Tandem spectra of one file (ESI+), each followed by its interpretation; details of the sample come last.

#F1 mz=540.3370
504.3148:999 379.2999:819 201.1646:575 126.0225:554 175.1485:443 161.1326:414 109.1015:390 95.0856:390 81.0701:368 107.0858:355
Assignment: Composition C29H50NO6S+; not identified further. Another ion of the same compound would help confirm this. Confidence 0.95. Retention time: 4.5 min.

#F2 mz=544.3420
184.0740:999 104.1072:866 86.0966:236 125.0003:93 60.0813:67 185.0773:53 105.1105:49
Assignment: Assigned ions: 184.0740 C5H15NO4P+, 104.1072 C5H14NO+, 86.0966 C5H12N+. Fragments are those of a lysophosphatidylcholine. Mass fits LPC 20:4, C28H50NO7P, as [M+H]+. Retention time: 5.0 min.

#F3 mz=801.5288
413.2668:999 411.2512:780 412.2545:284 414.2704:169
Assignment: No confident match or formula. Retention time: 4.8 min.

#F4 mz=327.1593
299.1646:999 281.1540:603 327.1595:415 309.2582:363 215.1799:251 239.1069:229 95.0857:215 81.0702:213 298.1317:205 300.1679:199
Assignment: Fragments: 299.1646 C19H23O3+, 281.1540 C19H21O2+, 239.1069 C16H15O2+, 95.0857 C7H11+, 81.0702 C6H9+. Composition C20H23O4+; not identified further. Confidence 1.00. Retention time: 4.7 min.
Possible structures for C20H22O4 [M+H]+ (probability): triptonolide, CC(C)c1ccc2c(c1O)C(=O)CC1C3=C(CCC21C)C(=O)OC3 (28%); CC(C)c1cc2c(cc1O)C1(C)CCCC3(C)C(=O)OC(=C31)C2=O (11%); CC(C)c1ccc2c(c1O)C(=O)CC1C3=C(CCC21C)COC3=O (7%); Triptoquinonide, CC(C)C1=CC(=O)C2=C(CCC3C4=C(CCC23C)C(=O)OC4)C1=O (4%); not listed (50%)

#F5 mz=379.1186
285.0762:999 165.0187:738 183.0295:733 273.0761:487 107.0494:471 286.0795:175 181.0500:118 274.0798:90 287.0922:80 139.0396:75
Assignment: Fragments: 285.0762 C16H13O5+, 273.0761 C15H13O5+, 183.0295 C8H7O5+, 181.0500 C9H9O4+, 165.0187 C8H5O4+, 107.0494 C7H7O+. Ion C22H19O6+, likely [M+H]+ of C22H18O6; structure open. Likely class: Diarylheptanoids. Confidence 0.99. Retention time: 4.5 min.
Possible structures for C22H18O6 [M+H]+ (probability): Phelligrin A, O=C1CC(c2ccc(O)cc2)Oc2cc(O)c(Cc3ccccc3O)c(O)c21 (13%); O=C1CC(c2ccc(O)cc2)Oc2c(Cc3ccccc3O)c(O)cc(O)c21 (in silico) (4%); not listed (83%)

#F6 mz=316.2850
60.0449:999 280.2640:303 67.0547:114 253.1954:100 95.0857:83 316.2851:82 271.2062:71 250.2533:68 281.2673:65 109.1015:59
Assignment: Fragments: 280.2640 C18H34NO+, 60.0449 C2H6NO+. Ion C18H38NO3+, likely [M+H]+ of C18H37NO3; structure open. Confidence 0.98. Retention time: 4.5 min.

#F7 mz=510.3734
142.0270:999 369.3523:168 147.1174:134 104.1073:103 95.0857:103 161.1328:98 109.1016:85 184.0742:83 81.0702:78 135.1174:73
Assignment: Composition C29H53NO4P+; not identified further. Likely class: Steroids and steroid derivatives. Confidence 1.00. Retention time: 4.8 min.

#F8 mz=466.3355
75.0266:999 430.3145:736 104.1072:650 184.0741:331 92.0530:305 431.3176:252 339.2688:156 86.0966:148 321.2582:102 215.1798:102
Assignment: Fragment formulas: 430.3145 C27H44NOS+, 75.0266 C3H7S+. Formula C27H47NO3S ([M+H]+), rings plus double bonds: 5. No structure assigned. Retention time: 5.0 min.

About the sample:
Organism or sample type: Mus musculus
Instrument: Q-Exactive
Preparation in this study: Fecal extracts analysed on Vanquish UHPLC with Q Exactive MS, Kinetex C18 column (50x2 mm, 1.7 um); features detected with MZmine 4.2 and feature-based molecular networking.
Material: feces
Genotype: Apoe knockout
Study: ApoEKO IHC mousegut
